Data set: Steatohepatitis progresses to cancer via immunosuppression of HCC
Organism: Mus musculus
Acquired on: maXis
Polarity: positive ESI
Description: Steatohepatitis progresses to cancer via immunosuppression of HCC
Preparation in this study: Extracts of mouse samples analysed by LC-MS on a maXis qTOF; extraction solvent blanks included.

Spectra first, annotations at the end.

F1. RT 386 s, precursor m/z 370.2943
abundant (33-100%) | 370.294 [C21H40NO4+ precursor]
less abundant (8-33%) | 85.028 [C4H5O2+], 120.079, 123.116 [C9H15+], 130.047, 144.102 [C7H14NO2+], 145.013, 148.005, 152.974, 159.116 [C12H15+], 170.083 [C8H12NO3+], 203.143 [C14H19O+], 217.080, 311.221 [C18H31O4+], 312.224, 368.278
low abundance (0-8%) | 260.048, 340.159
F2. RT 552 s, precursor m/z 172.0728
abundant (33-100%) | 172.072 [C6H10N3O3+ precursor]
less abundant (8-33%) | 128.045 [C4H6N3O2+], 130.062 [C4H8N3O2+], 132.952, 149.963
F3. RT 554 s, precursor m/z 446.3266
abundant (33-100%) | 136.078 [C8H10NO+], 182.083 [C9H12NO3+], 446.325 [C27H44NO4+ precursor]
less abundant (8-33%) | 123.044 [C7H7O2+], 149.143, 151.194, 165.052, 183.045 [C12H7O2+], 333.286, 342.181, 346.130, 386.253, 400.317 [C26H42NO2+], 423.242, 443.326, 444.341
low abundance (0-8%) | 91.053 [C7H7+], 284.959
F4. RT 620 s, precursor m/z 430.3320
abundant (33-100%) | 120.081 [C8H10N+], 166.086 [C9H12NO2+]
less abundant (8-33%) | 121.085, 428.343, 430.329 [C27H44NO3+ precursor]
low abundance (0-8%) | 128.114, 135.117, 149.061 [C9H9O2+], 167.090, 179.001, 186.078, 190.097, 265.261, 314.121, 345.164, 382.145, 384.321, 412.320
F5. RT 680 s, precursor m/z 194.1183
abundant (33-100%) | 194.120 [C11H16NO2+ precursor]
less abundant (8-33%) | 135.044 [C8H7O2+]
low abundance (0-8%) | 121.038, 149.115, 177.115
F6. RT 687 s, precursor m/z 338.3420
abundant (33-100%) | 338.341 [C22H44NO+ precursor]
less abundant (8-33%) | 321.317 [C22H41O+]
low abundance (0-8%) | 81.071 [C6H9+], 83.084 [C6H11+], 86.060 [C4H8NO+], 95.087 [C7H11+], 100.077 [C5H10NO+], 109.101 [C8H13+], 114.093 [C6H12NO+], 128.107 [C7H14NO+], 135.119 [C10H15+], 149.133 [C11H17+], 163.150 [C12H19+], 170.154 [C10H20NO+], 184.172 [C11H22NO+], 254.249 [C16H32NO+], 303.303 [C22H39+], 322.321
F7. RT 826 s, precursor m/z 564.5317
abundant (33-100%) | 264.269 [C18H34N+], 546.523 [C36H68NO2+]
less abundant (8-33%) | 173.094, 252.272, 265.276, 282.280 [C18H36NO+], 528.508, 547.531, 561.509
low abundance (0-8%) | 195.018, 243.142, 258.163, 300.293 [C18H38NO2+], 362.340, 509.354, 516.512, 562.437, 562.487

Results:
F1 (370.2943): acylcarnitine; CAR 14:1; C21H39NO4; [M+H]+.
F2 (172.0728): C6H9N3O3, seen as [M+H]+; assigned to Metronidazole, Cc1ncc([N+](=O)[O-])n1CCO. (p = 0.96).
Structure candidates for C6H9N3O3 [M+H]+, most likely first: Metronidazole, Cc1ncc([N+](=O)[O-])n1CCO 96% | other 4%
F3 (446.3266): The ion is C27H44NO4+. Likely class: Carboxylic acids and derivatives.
F4 (430.3320): C27H44NO3+; most likely C27H43NO3 as [M+H]+. No structure assigned. (p = 0.95)
F5 (194.1183): C11H16NO2+; most likely C11H15NO2 as [M+H]+. No structure assigned. (p = 0.92).
Structure candidates for C11H15NO2 [M+H]+, most likely first: CNC(C)Cc1cccc(C(=O)O)c1 (in silico) 7% | 1,3-Benzodioxolylbutanamine, CCC(N)Cc1ccc2c(c1)OCO2 4% | N-(1,3-benzodioxol-5-ylmethyl)propan-2-amine, CC(C)NCc1ccc2c(c1)OCO2 3% | other 86%
F6 (338.3420): [M+H]+ of FA 22:1 amide, C22H43NO. (p = 0.93)
F7 (564.5317): Head-group and chain ions give ceramide: Cer 18:1;O2/18:1, C36H69NO3, [M+H]+. Double-bond positions are not determined.
